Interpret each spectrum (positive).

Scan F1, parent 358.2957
67.0546:692[C5H7+] 71.0860:750[C5H11+] 79.0545:518[C6H7+] 81.0702:999[C6H9+] 93.0701:756[C7H9+] 95.0857:998[C7H11+] 97.1014:635[C7H13+] 99.0806:632[C6H11O+] 107.0856:813[C8H11+] 109.1013:967[C8H13+] 125.0960:616[C8H13O+] 135.1169:646[C10H15+] 137.0594:546[C8H9O2+] 277.2149:910[C18H29O2+ loss of C2H11NO2]
Which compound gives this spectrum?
Ion C20H40NO4+, likely [M+NH4]+ of C20H36O4; structure open. Observed at 4.8 min.

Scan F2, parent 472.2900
67.0547:262[C5H7+] 95.0857:222[C7H11+] 107.0861:193[C8H11+] 109.1014:551[C8H13+] 121.1012:166[C9H13+] 135.1171:390[C10H15+] 145.1014:196[C11H13+] 163.1120:610[C11H15O+] 173.1174:204[C9H17O3+] 227.1282:999[C12H19O4+] 229.1437:999[C12H21O4+] 283.1535:309[C15H23O5+ loss of C9H19NO3] 437.2540:818[C24H37O7+ loss of H2O + NH3] 438.2562:192
Which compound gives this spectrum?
Ion C24H42NO8+, likely [M+NH4]+ of C24H38O8; structure open. Observed at 4.8 min.

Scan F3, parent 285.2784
55.0548:210[C4H7+] 57.0704:173[C4H9+] 67.0547:335[C5H7+] 69.0703:539[C5H9+] 81.0702:810[C6H9+] 83.0858:643[C6H11+] 85.0650:514[C5H9O+] 95.0857:999[C7H11+ loss of C11H26O2] 97.1013:776[C7H13+ loss of C11H24O2] 109.1013:642[C8H13+ loss of C10H24O2] 111.1170:343[C8H15+ loss of C10H22O2] 123.1169:359[C9H15+ loss of C9H22O2] 225.1278:323 267.1743:323
Annotation?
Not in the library, but it fragments like FOH 18:2 offset by +18.0106 = +H2O. Ion formula C18H37O2+. Likely change: water added: a hydrated form, or a less dehydrated ion of the same compound. The link is tentative. Observed at 4.8 min.

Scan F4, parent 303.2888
55.0548:196[C4H7+] 57.0705:168[C4H9+] 67.0547:321[C5H7+] 69.0703:528[C5H9+] 71.0860:120[C5H11+] 81.0702:763[C6H9+] 83.0858:648[C6H11+] 95.0857:999[C7H11+] 97.1013:799[C7H13+] 109.1014:659[C8H13+ loss of C10H26O3] 111.1170:371[C8H15+ loss of C10H24O3] 123.1170:389[C9H15+ loss of C9H24O3] 137.1326:187[C10H17+ loss of C8H22O3] 257.1903:160
Identity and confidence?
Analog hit: 9,10-Dihydroxystearic acid | CCCCCCCCC(O)C(O)CCCCCCCC(=O)O | [M+H-H2O]+ | delta +4.0313 | +H4. That gives C18H39O3+. Probably four more hydrogens; the site is not known. The link is tentative. Observed at 4.8 min.

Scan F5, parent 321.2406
71.0496:88[C4H7O+] 81.0702:114[C6H9+] 89.0599:169 93.0700:119[C7H9+] 95.0858:125[C7H11+] 105.0701:77[C8H9+] 107.0856:75[C8H11+] 109.1014:80[C8H13+] 119.0856:82[C9H11+] 121.1012:73[C9H13+] 133.1013:92[C10H13+ loss of C10H20O3] 215.1797:81[C16H23+ loss of C4H10O3] 303.1954:104 321.2407:999[C20H33O3+ (precursor)]
Identity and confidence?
Ion C20H33O3+, likely [M+H]+ of C20H32O3; structure open. Observed at 4.8 min.

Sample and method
Mass spectrometer: Q Exactive
Sample: run type: medium control; material: bedding
Project: ONR RatStudy
Tags: Sleep Deprivation
